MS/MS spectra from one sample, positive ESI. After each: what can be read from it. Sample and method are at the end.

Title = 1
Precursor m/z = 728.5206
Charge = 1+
* 81.0703 -> 20 = C6H9+
* 83.0858 -> 14 = C6H11+
* 91.9025 -> 8
* 95.0856 -> 22 = C7H11+
* 97.1013 -> 11 = C7H13+
* 109.1013 -> 13 = C8H13+
* 111.1171 -> 6 = C8H15+
* 120.9663 -> 66
* 178.0244 -> 23 = C3H10NNaO4P+
* 539.4955 -> 9
* 551.5033 -> 87
* 573.4854 -> 100 = C35H66NaO4+ loss of C3H10NO4P
* 671.4620 -> 98 = C35H69NaO8P+ loss of C3H7N
* 728.5211 -> 33 = C38H76NNaO8P+ (precursor)
//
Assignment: C38H76NNaO8P+; most likely C38H76NO8P as [M+Na]+. No structure assigned. Class: Glycerophospholipids. It comes off at 7.4 min.
Structure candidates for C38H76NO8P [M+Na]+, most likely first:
- PE-NMe(16:0/16:0), CCCCCCCCCCCCCCCC(=O)OCC(COP(=O)(O)OCCNC)OC(=O)CCCCCCCCCCCCCCC: 7%
- CCCCCCCCCCCCCCCCC(=O)OCC(COP(=O)(O)OCCNC)OC(=O)CCCCCCCCCCCCCC (in silico): 6%
- CCCCCCCCCCCCCCCCC(=O)OC(COC(=O)CCCCCCCCCCCCCC)COP(=O)(O)OCCNC (in silico): 3%
- PE-NMe(18:0/14:0), CCCCCCCCCCCCCCCCCC(=O)OCC(COP(=O)(O)OCCNC)OC(=O)CCCCCCCCCCCCC: 3%
- other: 81%

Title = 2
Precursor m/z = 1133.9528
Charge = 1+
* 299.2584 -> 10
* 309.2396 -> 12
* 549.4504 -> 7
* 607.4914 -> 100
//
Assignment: No annotation. It comes off at 7.4 min.

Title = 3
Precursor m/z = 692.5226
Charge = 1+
* 81.0702 -> 20 = C6H9+
* 83.0858 -> 14 = C6H11+
* 85.1014 -> 9 = C6H13+
* 95.0857 -> 28 = C7H11+
* 97.1013 -> 12 = C7H13+
* 109.1013 -> 16 = C8H13+
* 111.1171 -> 8 = C8H15+
* 123.1170 -> 11 = C9H15+
* 137.1325 -> 7 = C10H17+
* 268.2632 -> 5 = C17H34NO+
* 537.4885 -> 39 = C34H65O4+ loss of C3H10NO4P
* 551.5042 -> 100 = C35H67O4+ loss of C2H8NO4P
//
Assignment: Level 3: PE 32:0 | C37H74NO8P | [M+H]+. It comes off at 7.4 min.

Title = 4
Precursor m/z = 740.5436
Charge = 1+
* 81.0701 -> 10 = C6H9+
* 83.0859 -> 8 = C6H11+
* 85.1014 -> 4 = C6H13+
* 95.0856 -> 14 = C7H11+
* 97.1012 -> 10 = C7H13+
* 109.1014 -> 8 = C8H13+
* 123.1170 -> 5 = C9H15+
* 137.1325 -> 4
* 299.2591 -> 4
* 551.5040 -> 100 = C35H67O4+ loss of C3H12NO6P
//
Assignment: [M+NH4]+ of PG 32:0, C38H75O10P (rule-based lipid annotation). It comes off at 7.4 min.

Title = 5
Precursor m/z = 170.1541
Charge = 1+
* 111.1170 -> 23 = C8H15+ loss of C2H5NO
* 128.1435 -> 100 = C8H18N+ loss of C2H2O
* 170.1541 -> 84 = C10H20NO+ (precursor)
//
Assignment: C10H20NO+; most likely C10H19NO as [M+H]+. No structure assigned. It comes off at 7.5 min.

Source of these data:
Organism: Bacillus subtilis
Mass spectrometer: Q Exactive
Study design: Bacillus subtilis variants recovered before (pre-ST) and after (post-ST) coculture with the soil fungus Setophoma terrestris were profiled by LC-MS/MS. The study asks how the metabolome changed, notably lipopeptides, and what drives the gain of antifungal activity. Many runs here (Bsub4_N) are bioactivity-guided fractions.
Project: Bacillus-Fungus interaction IV
Repository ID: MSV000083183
